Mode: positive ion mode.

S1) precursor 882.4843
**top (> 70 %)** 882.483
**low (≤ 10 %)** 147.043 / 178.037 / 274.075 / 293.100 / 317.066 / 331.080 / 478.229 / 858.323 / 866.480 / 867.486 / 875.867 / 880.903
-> No confident match or formula. tR 301 s.

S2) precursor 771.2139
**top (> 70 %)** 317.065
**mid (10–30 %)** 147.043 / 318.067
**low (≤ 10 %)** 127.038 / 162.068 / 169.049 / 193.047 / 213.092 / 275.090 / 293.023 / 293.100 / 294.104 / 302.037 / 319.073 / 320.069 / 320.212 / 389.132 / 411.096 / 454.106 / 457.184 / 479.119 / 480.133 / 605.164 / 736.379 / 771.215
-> Composition C37H39O18+; not identified further. Class: Flavonoids. (p = 1.00). tR 306 s.
Assigned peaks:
  147.043: C9H7O2+
  293.100: C15H17O6+
  317.065: C16H13O7+
  771.215: C37H39O18+ (precursor)

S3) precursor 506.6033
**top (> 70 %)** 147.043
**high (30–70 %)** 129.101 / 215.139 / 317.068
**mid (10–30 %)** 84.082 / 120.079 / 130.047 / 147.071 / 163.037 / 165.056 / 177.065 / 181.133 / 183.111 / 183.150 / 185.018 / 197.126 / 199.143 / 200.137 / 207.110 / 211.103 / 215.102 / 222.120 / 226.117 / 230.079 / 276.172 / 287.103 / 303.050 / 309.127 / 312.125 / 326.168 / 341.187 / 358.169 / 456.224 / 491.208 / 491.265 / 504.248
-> No confident match or formula. tR 283 s.

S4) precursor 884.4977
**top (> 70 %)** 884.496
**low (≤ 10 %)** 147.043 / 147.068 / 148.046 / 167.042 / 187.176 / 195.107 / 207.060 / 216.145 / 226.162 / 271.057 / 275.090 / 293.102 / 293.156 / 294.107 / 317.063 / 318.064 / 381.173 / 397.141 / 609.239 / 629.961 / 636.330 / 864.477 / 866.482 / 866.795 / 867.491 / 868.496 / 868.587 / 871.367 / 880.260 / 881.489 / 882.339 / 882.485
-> Unassigned. tR 308 s.

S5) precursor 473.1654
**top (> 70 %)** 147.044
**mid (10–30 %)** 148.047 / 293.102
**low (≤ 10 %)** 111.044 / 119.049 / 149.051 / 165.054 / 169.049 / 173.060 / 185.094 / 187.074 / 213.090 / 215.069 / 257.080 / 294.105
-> Likely formula C21H28O12 ([M+H]+, ion C21H29O12+). (p = 0.94). tR 268 s.
Assigned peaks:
  119.049: C8H7O+
  147.044: C9H7O2+
  293.102: C15H17O6+ (loss of C6H12O6)
Possible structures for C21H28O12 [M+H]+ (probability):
  CC1OC(OCC2OC(O)C(O)C(O)C2O)C(O)C(O)C1OC(=O)C=Cc1ccc(O)cc1 (in silico), p=10%
  CC1OC(OCC2OC(O)C(O)C(O)C2O)C(OC(=O)C=Cc2ccc(O)cc2)C(O)C1O (in silico), p=5%
  not listed, p=85%

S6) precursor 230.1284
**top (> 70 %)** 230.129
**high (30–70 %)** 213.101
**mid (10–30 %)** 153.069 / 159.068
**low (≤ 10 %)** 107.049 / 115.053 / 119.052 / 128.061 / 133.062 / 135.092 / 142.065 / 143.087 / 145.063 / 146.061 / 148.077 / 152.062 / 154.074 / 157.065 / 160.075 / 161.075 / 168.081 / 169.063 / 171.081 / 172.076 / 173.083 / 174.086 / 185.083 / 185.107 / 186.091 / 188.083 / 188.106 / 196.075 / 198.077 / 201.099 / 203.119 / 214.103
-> Likely formula C13H15N3O ([M+H]+, ion C13H16N3O+). (p = 0.94). tR 256 s.
Assigned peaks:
  107.049: C7H7O+ (loss of C6H9N3)
  128.061: C10H8+•
  135.092: C8H11N2+ (loss of C5H5NO)
  142.065: C10H8N+ (loss of C3H8N2O)
  146.061: C9H8NO+ (loss of C4H8N2)
  153.069: C12H9+ (loss of CH7N3O)
  157.065: C11H9O+ (loss of C2H7N3)
  159.068: C10H9NO+•
  160.075: C10H10NO+ (loss of C3H6N2)
  168.081: C12H10N+ (loss of CH6N2O)
  172.076: C11H10NO+ (loss of C2H6N2)
  185.107: C12H13N2+ (loss of CH3NO)
  186.091: C12H12NO+ (loss of CH4N2)
  188.106: C12H14NO+ (loss of CH2N2)
  213.101: C13H13N2O+ (loss of NH3)
  230.129: C13H16N3O+ (precursor)

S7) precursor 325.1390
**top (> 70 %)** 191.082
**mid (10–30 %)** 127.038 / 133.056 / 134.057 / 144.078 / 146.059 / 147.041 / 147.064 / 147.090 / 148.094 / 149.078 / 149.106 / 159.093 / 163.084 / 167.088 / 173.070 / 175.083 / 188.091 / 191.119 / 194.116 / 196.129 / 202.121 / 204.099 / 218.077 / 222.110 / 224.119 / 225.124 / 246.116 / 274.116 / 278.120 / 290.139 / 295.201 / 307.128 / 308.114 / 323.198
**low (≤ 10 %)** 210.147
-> Likely formula C15H20N2O6 ([M+H]+, ion C15H21N2O6+). (p = 0.80). tR 257 s.
Assigned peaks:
  127.038: C6H7O3+ (loss of C9H14N2O3)
  146.059: C9H8NO+ (loss of C6H13NO5)
  147.064: C6H11O4+ (loss of C9H10N2O2)
  149.106: C9H13N2+ (loss of C6H8O6)
  173.070: C10H9N2O+ (loss of C5H12O5)
  188.091: C8H14NO4+ (loss of C7H7NO2)
  191.082: C10H11N2O2+ (loss of C5H10O4)
  202.121: C13H16NO+ (loss of C2H5NO5)
  225.124: C11H17N2O3+ (loss of C4H4O3)
  274.116: C11H18N2O6+•
  307.128: C15H19N2O5+ (loss of H2O)
  308.114: C15H18NO6+ (loss of NH3)
Possible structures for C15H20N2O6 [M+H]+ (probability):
  Quinoxalinedione + 2Methyl +, Cc1cc2[nH]c(=O)c(=O)n(CC(O)C(O)C(O)CO)c2cc1C, p=30%
  Cc1cc2[nH]c(=O)c(=O)n(C(O)C(O)C(O)CCO)c2cc1C (in silico), p=11%
  not listed, p=59%

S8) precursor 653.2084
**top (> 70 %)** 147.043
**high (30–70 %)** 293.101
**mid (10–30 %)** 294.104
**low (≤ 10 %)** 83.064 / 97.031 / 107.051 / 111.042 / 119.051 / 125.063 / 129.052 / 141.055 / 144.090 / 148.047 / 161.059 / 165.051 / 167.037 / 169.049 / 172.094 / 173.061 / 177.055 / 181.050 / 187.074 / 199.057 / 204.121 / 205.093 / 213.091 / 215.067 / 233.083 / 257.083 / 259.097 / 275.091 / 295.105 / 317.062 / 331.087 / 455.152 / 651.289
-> Composition C30H37O16+; not identified further. (p = 1.00). tR 299 s.
Assigned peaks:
  147.043: C9H7O2+
  169.049: C8H9O4+
  275.091: C15H15O5+
  293.101: C15H17O6+

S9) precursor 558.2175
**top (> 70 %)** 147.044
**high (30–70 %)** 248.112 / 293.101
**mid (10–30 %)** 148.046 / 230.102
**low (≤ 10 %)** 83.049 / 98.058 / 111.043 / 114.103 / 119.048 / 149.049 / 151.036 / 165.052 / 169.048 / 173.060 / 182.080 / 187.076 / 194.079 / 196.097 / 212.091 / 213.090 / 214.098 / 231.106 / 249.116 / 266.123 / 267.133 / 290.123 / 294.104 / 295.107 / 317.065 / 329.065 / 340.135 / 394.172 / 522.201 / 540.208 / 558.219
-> Likely formula C25H35NO13 ([M+H]+, ion C25H36NO13+). (p = 0.93). tR 265 s.
Assigned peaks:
  111.043: C6H7O2+
  119.048: C8H7O+
  147.044: C9H7O2+
  213.090: C14H13O2+
  230.102: C10H16NO5+
  248.112: C10H18NO6+
  266.123: C10H20NO7+
  293.101: C15H17O6+
  558.219: C25H36NO13+ (precursor)

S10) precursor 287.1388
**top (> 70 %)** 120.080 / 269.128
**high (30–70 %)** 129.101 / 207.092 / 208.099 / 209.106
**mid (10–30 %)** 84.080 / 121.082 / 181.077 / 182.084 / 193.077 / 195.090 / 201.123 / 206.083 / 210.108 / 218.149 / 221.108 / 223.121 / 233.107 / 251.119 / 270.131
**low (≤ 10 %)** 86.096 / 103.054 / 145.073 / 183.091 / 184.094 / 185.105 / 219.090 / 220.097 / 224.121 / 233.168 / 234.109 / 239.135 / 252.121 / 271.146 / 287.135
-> Likely formula C16H18N2O3 ([M+H]+, ion C16H19N2O3+). Class: Harmala alkaloids. (p = 0.94). tR 256 s.
Assigned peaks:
  84.080: C5H10N+
  86.096: C5H12N+
  103.054: C8H7+ (loss of C8H12N2O3)
  120.080: C8H10N+ (loss of C8H9NO3)
  181.077: C12H9N2+ (loss of C4H10O3)
  182.084: C12H10N2+•
  183.091: C12H11N2+ (loss of C4H8O3)
  195.090: C10H13NO3+•
  206.083: C14H10N2+•
  207.092: C14H11N2+ (loss of C2H8O3)
  208.099: C14H12N2+•
  209.106: C14H13N2+ (loss of C2H6O3)
  220.097: C12H14NO3+ (loss of C4H5N)
  221.108: C15H13N2+ (loss of CH6O3)
  223.121: C12H17NO3+•
  233.107: C16H13N2+ (loss of 3 H2O)
  251.119: C16H15N2O+ (loss of 2 H2O)
  269.128: C16H17N2O2+ (loss of H2O)
  287.135: C16H19N2O3+ (precursor)
Possible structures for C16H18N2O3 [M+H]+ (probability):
  5-(9H-pyrido[3,4-b]indol-1-yl)pentane-1,2,5-triol, OCC(O)CCC(O)c1nccc2c1[nH]c1ccccc12 (in silico), p=7%
  CC(C(O)CO)C(O)c1nccc2c1[nH]c1ccccc12 (in silico), p=5%
  OCC(O)C(O)CCc1nccc2c1[nH]c1ccccc12 (in silico), p=3%
  not listed, p=85%

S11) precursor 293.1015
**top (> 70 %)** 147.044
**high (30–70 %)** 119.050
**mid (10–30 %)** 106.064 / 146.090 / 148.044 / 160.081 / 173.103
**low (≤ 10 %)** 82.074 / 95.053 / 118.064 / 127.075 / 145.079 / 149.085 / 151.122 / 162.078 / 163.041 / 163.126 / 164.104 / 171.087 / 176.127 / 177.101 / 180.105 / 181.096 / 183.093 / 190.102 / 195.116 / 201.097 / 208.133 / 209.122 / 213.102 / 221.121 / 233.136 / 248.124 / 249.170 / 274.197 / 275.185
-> Composition C15H17O6+; not identified further. (p = 0.95). tR 262 s.
Assigned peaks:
  119.050: C8H7O+ (loss of C7H10O5)
  127.075: C7H11O2+ (loss of C8H6O4)
  147.044: C9H7O2+ (loss of C6H10O4)

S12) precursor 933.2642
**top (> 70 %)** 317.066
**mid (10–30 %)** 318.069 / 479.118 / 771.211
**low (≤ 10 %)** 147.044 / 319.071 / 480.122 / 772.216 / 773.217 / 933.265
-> Petunidin-3-coumaroyl rutinoside-5-glucoside, C43H49O23, [M]+, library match (level 2). SMILES COc1cc(-c2[o+]c3cc(O)cc(OC4OC(CO)C(O)C(O)C4O)c3cc2OC2OC(COC3OC(C)C(OC(=O)C=Cc4ccc(O)cc4)C(O)C3O)C(O)C(O)C2O)cc(O)c1O Regioisomers cannot be ruled out by MS2. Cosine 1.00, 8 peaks. tR 275 s.
Assigned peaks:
  317.066: C16H13O7+
  479.118: C22H23O12+
  771.211: C37H39O18+ (loss of C6H10O5)
  933.265: C43H49O23+ (precursor)

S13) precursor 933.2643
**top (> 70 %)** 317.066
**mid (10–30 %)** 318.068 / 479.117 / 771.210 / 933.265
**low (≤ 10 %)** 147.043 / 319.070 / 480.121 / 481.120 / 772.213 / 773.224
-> [M]+ of Petunidin-3-coumaroyl rutinoside-5-glucoside (C43H49O23); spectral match. C1(O)C(O)C(OCC2OC(Oc3cc4c(OC5OC(CO)C(O)C(O)C5O)cc(O)cc4[o+]c3-c3cc(O)c(O)c(OC)c3)C(O)C(O)C2O)OC(C)C1OC(=O)C=Cc1ccc(O)cc1 Stereochemistry is not determined. Compound class: Flavonoids. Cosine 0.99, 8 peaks. tR 316 s.
Assigned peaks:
  317.066: C16H13O7+
  479.117: C22H23O12+
  771.210: C37H39O18+ (loss of C6H10O5)
  933.265: C43H49O23+ (precursor)

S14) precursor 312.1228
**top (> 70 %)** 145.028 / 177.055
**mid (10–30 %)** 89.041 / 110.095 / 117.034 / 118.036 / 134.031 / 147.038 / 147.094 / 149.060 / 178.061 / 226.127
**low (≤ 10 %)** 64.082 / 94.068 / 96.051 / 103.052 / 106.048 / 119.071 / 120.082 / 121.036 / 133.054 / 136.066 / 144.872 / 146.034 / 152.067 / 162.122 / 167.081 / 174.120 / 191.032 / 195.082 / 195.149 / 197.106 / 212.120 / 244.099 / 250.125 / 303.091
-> Composition C18H18NO4+; not identified further. Class: Cinnamic acids and derivatives. (p = 0.99). tR 301 s.
Assigned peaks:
  117.034: C8H5O+ (loss of C10H13NO3)
  119.071: C5H11O3+ (loss of C13H7NO)
  145.028: C9H5O2+ (loss of C9H13NO2)
  149.060: C9H9O2+ (loss of C9H9NO2)
  177.055: C10H9O3+ (loss of C8H9NO)

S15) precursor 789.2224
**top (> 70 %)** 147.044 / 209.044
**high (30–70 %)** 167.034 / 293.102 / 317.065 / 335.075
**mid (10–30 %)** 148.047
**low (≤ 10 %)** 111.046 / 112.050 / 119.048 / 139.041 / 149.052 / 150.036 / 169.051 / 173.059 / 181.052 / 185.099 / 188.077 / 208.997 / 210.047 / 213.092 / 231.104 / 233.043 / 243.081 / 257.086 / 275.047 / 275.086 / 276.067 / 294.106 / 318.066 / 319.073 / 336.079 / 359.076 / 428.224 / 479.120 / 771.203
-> Likely formula C37H40O19 ([M+H]+, ion C37H41O19+). Class: Flavonoids. (p = 0.97). tR 291 s.
Assigned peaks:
  119.048: C8H7O+
  147.044: C9H7O2+
  167.034: C8H7O4+
  173.059: C11H9O2+
  209.044: C10H9O5+
  213.092: C14H13O2+
  233.043: C12H9O5+
  257.086: C8H17O9+
  293.102: C15H17O6+
  317.065: C16H13O7+
  335.075: C16H15O8+
  359.076: C18H15O8+

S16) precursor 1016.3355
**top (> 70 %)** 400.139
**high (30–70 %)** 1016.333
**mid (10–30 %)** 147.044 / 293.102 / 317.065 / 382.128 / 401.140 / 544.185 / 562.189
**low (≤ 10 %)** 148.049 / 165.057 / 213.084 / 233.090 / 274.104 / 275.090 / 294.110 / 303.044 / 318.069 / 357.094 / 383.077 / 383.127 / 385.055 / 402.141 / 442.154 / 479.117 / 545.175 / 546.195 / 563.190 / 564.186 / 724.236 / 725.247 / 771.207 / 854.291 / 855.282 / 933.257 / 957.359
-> Ion formula probably C48H58NO23+. (p = 0.73). tR 275 s.
Assigned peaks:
  147.044: C9H7O2+
  293.102: C15H17O6+
  317.065: C16H13O7+
  382.128: C21H20NO6+
  383.077: C20H15O8+
  400.139: C21H22NO7+
  562.189: C27H32NO12+
  855.282: C46H47O16+ (loss of C2H11NO7)
  1016.333: C48H58NO23+ (precursor)

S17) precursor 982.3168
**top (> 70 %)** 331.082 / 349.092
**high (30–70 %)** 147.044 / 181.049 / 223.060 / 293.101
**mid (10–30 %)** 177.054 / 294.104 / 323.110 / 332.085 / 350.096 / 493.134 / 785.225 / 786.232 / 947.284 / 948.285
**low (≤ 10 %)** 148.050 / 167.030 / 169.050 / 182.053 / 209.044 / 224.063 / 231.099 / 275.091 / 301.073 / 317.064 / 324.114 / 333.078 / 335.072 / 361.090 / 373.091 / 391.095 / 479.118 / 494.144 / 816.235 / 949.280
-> Composition C44H56NO24+; not identified further. Another ion of the same compound would help confirm this. (p = 0.90). tR 299 s.
Assigned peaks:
  147.044: C9H7O2+
  177.054: C10H9O3+
  181.049: C9H9O4+
  209.044: C10H9O5+
  223.060: C11H11O5+
  275.091: C15H15O5+
  293.101: C15H17O6+
  317.064: C16H13O7+
  331.082: C17H15O7+
  349.092: C17H17O8+
  361.090: C18H17O8+
  373.091: C19H17O8+
  391.095: C26H15O4+
  479.118: C22H23O12+
  493.134: C23H25O12+
  494.144: C26H24NO9+
  785.225: C38H41O18+ (loss of C6H15NO6)
  786.232: C30H44NO23+ (loss of C14H12O)
  947.284: C44H51O23+ (loss of H2O + NH3)
  948.285: C44H52O23+•

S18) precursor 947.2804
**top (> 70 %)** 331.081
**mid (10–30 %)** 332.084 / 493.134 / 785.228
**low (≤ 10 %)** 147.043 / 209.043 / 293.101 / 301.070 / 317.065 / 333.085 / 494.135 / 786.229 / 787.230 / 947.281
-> Composition C44H51O23+; not identified further. Class: Flavonoids. (p = 0.99). tR 298 s.
Assigned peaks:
  331.081: C17H15O7+
  493.134: C23H25O12+
  785.228: C38H41O18+ (loss of C6H10O5)
  947.281: C44H51O23+ (precursor)

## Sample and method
Organism: Solanum tuberosum
Mass spectrometer: maXis Impact
Preparation in this study: Potato samples processed by six cooking methods, extracted, 5 ul injected on C18 reversed-phase UHPLC, Bruker maXis Impact, positive-mode LC-MS/MS.
Flesh color: Purple
Treatment: Fries
Material: potato tuber
Method: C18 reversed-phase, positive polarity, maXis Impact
Strain: Purple Majesty
Title: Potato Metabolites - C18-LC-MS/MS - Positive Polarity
Keywords: Potato metabolites
